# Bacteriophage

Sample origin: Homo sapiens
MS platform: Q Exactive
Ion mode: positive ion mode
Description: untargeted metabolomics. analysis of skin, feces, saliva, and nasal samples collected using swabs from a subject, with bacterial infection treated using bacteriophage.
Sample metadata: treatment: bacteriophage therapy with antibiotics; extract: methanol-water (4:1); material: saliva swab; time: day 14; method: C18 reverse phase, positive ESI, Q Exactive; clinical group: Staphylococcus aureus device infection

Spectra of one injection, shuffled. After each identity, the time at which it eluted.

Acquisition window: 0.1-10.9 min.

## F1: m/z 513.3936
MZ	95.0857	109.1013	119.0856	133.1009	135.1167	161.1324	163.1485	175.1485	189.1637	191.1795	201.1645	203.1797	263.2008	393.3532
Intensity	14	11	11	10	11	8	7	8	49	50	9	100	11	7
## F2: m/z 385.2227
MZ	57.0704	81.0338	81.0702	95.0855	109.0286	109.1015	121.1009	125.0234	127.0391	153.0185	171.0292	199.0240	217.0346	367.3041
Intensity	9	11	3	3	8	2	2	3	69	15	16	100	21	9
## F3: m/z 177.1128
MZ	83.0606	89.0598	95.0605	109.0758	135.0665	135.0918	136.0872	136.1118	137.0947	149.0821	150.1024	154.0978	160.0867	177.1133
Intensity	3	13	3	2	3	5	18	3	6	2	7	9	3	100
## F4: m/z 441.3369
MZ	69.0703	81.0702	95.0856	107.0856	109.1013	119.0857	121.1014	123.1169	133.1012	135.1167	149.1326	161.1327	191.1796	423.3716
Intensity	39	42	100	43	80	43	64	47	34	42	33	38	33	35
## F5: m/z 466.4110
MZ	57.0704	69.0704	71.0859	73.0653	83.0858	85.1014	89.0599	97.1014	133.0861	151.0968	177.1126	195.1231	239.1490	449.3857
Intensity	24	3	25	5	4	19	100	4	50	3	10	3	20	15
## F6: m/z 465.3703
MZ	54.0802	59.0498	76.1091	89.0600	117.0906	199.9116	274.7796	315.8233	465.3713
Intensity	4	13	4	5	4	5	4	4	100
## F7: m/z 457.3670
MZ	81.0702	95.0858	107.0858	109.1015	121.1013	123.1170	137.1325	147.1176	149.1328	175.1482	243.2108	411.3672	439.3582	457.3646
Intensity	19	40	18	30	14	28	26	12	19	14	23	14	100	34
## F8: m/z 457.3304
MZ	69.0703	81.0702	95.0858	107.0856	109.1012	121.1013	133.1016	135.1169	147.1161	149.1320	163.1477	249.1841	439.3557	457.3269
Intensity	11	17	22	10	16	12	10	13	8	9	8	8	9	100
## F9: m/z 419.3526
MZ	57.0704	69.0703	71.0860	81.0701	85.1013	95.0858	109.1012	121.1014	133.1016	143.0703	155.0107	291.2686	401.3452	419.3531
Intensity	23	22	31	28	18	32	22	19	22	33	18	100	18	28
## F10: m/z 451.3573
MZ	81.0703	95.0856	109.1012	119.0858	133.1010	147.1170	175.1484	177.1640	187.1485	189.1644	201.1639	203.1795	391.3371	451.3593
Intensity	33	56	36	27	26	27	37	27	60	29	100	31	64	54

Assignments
F1 (513.3936): Level 3: related to the [M+H]+ ion of Ursolic acid 3-acetate, CC(=O)OC1CCC2(C)C(CCC3(C)C2CC=C2C4C(C)C(C)CCC4(C(=O)O)CCC23C)C1(C)C, with +CH2 (+14.0157 Da). 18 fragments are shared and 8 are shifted. That gives C33H52O4 ([M+H]+). Probably one more CH2 (methylated form or homolog); the site is not known. The scaffold is a hypothesis. Elutes at 7.0 min.
Annotated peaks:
- m/z 393.3532 C29H45+
- m/z 263.2008 C17H27O2+
- m/z 203.1797 C15H23+
- m/z 201.1645 C15H21+
- m/z 191.1795 C14H23+
- m/z 189.1637 C14H21+
- m/z 175.1485 C13H19+
- m/z 163.1485 C12H19+
- m/z 161.1324 C12H17+
- m/z 135.1167 C10H15+
- m/z 133.1009 C10H13+
- m/z 119.0856 C9H11+
- m/z 109.1013 C8H13+
- m/z 95.0857 C7H11+
F2 (385.2227): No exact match. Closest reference: Dodecyl gallate, CCCCCCCCCCCCOC(=O)c1cc(O)c(O)c(O)c1 ([M+H]+ 339.2166), shifted by +46.0055 (+CH2O2). (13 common, 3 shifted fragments) Ion C20H33O7+, neutral C20H32O7. The scaffold is a hypothesis. Elutes at 6.5 min.
Annotated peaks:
- m/z 217.0346 C8H9O7+
- m/z 199.0240 C8H7O6+
- m/z 171.0292 C7H7O5+
- m/z 153.0185 C7H5O4+
- m/z 127.0391 C6H7O3+
- m/z 125.0234 C6H5O3+
- m/z 121.1009 C9H13+
- m/z 109.1015 C8H13+
- m/z 109.0286 C6H5O2+
- m/z 95.0855 C7H11+
- m/z 81.0702 C6H9+
- m/z 81.0338 C5H5O+
- m/z 57.0704 C4H9+
F3 (177.1128): Ion formula C9H13N4+; adduct and structure open. Elutes at 10.2 min.
Annotated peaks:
- m/z 177.1133 C9H13N4+ (precursor)
- m/z 160.0867 C9H10N3+ (NH3 lost)
- m/z 150.1024 C8H12N3+ (HCN lost)
- m/z 149.0821 C7H9N4+ (C2H4 lost)
- m/z 137.0947 C7H11N3+•
- m/z 136.0872 C7H10N3+ (C2H3N lost)
- m/z 135.0918 C8H11N2+ (CH2N2 lost)
- m/z 135.0665 C6H7N4+ (C3H6 lost)
- m/z 109.0758 C6H9N2+ (C3H4N2 lost)
- m/z 95.0605 C5H7N2+ (C4H6N2 lost)
- m/z 83.0606 C4H7N2+ (C5H6N2 lost)
F4 (441.3369): Ion formula C29H45O3+; adduct and structure open. Elutes at 6.6 min.
Annotated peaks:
- m/z 191.1796 C14H23+
- m/z 161.1327 C12H17+
- m/z 149.1326 C11H17+
- m/z 135.1167 C10H15+
- m/z 133.1012 C10H13+
- m/z 123.1169 C9H15+
- m/z 121.1014 C9H13+
- m/z 119.0857 C9H11+
- m/z 109.1013 C8H13+
- m/z 107.0856 C8H11+
- m/z 95.0856 C7H11+
- m/z 81.0702 C6H9+
- m/z 69.0703 C5H9+
F5 (466.4110): C25H56NO6+; most likely C25H52O6 as [M+NH4]+. No structure assigned. Elutes at 6.7 min.
Annotated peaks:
- m/z 449.3857 C25H53O6+ (NH3 lost)
- m/z 239.1490 C10H23O6+
- m/z 85.1014 C6H13+
- m/z 73.0653 C4H9O+
- m/z 71.0859 C5H11+
- m/z 57.0704 C4H9+
Candidates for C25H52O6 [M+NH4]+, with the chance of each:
- CCCCCCCCCCCCCCCOCCOCCOCCOCCOCCO, p=0.30
- other, p=0.70
F6 (465.3703): Ion formula C30H50NaO2+; adduct and structure open. Another ion of the same compound would help confirm this. Elutes at 7.4 min.
Annotated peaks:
- m/z 465.3713 C30H50NaO2+ (precursor)
- m/z 117.0906 C6H13O2+
- m/z 59.0498 C3H7O+
F7 (457.3670): C30H49O3+; most likely C30H48O3 as [M+H]+. No structure assigned. Estimated probability 0.92. Elutes at 7.1 min.
Annotated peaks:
- m/z 457.3646 C30H49O3+ (precursor)
- m/z 439.3582 C30H47O2+ (H2O lost)
- m/z 243.2108 C18H27+
- m/z 175.1482 C13H19+
- m/z 149.1328 C11H17+
- m/z 147.1176 C11H15+
- m/z 137.1325 C10H17+
- m/z 123.1170 C9H15+
- m/z 121.1013 C9H13+
- m/z 109.1015 C8H13+
- m/z 107.0858 C8H11+
- m/z 95.0858 C7H11+
- m/z 81.0702 C6H9+
F8 (457.3304): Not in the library, but it fragments like 2a-Acetoxy-3,22-stictandione (CC(=O)OC1CC2(C)C(CCC3(C)C2CCC2C4(C)CCC(C)(C)C(=O)C4CCC23C)C(C)(C)C1=O) offset by -42.0470 = -C3H6. (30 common, 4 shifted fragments) Formula C29H44O4, [M+H]+. The link is tentative. Elutes at 6.7 min.
Annotated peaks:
- m/z 457.3269 C29H45O4+ (precursor)
- m/z 163.1477 C12H19+
- m/z 149.1320 C11H17+
- m/z 147.1161 C11H15+
- m/z 135.1169 C10H15+
- m/z 133.1016 C10H13+
- m/z 121.1013 C9H13+
- m/z 109.1012 C8H13+
- m/z 107.0856 C8H11+
- m/z 95.0858 C7H11+
- m/z 81.0702 C6H9+
- m/z 69.0703 C5H9+
F9 (419.3526): Ion formula C27H47O3+; adduct and structure open. Elutes at 6.5 min.
Annotated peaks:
- m/z 419.3531 C27H47O3+ (precursor)
- m/z 291.2686 C20H35O+
- m/z 143.0703 C7H11O3+
- m/z 133.1016 C10H13+
- m/z 121.1014 C9H13+
- m/z 109.1012 C8H13+
- m/z 95.0858 C7H11+
- m/z 85.1013 C6H13+
- m/z 81.0701 C6H9+
- m/z 71.0860 C5H11+
- m/z 69.0703 C5H9+
- m/z 57.0704 C4H9+
F10 (451.3573): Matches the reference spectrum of methyl betulonate. Formula C31H48O3, ion [M+H-H2O]+, structure C=C(C)C1CCC2(C(=O)OC)CCC3(C)C(CCC4C5(C)CCC(=O)C(C)(C)C5CCC43C)C12. Elutes at 7.0 min.
Annotated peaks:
- m/z 451.3593 C31H47O2+ (precursor)
- m/z 391.3371 C29H43+ (C2H4O2 lost)
- m/z 203.1795 C15H23+
- m/z 201.1639 C15H21+
- m/z 189.1644 C14H21+
- m/z 187.1485 C14H19+
- m/z 177.1640 C13H21+
- m/z 175.1484 C13H19+
- m/z 147.1170 C11H15+
- m/z 133.1010 C10H13+
- m/z 119.0858 C9H11+
- m/z 109.1012 C8H13+
- m/z 95.0856 C7H11+
- m/z 81.0703 C6H9+
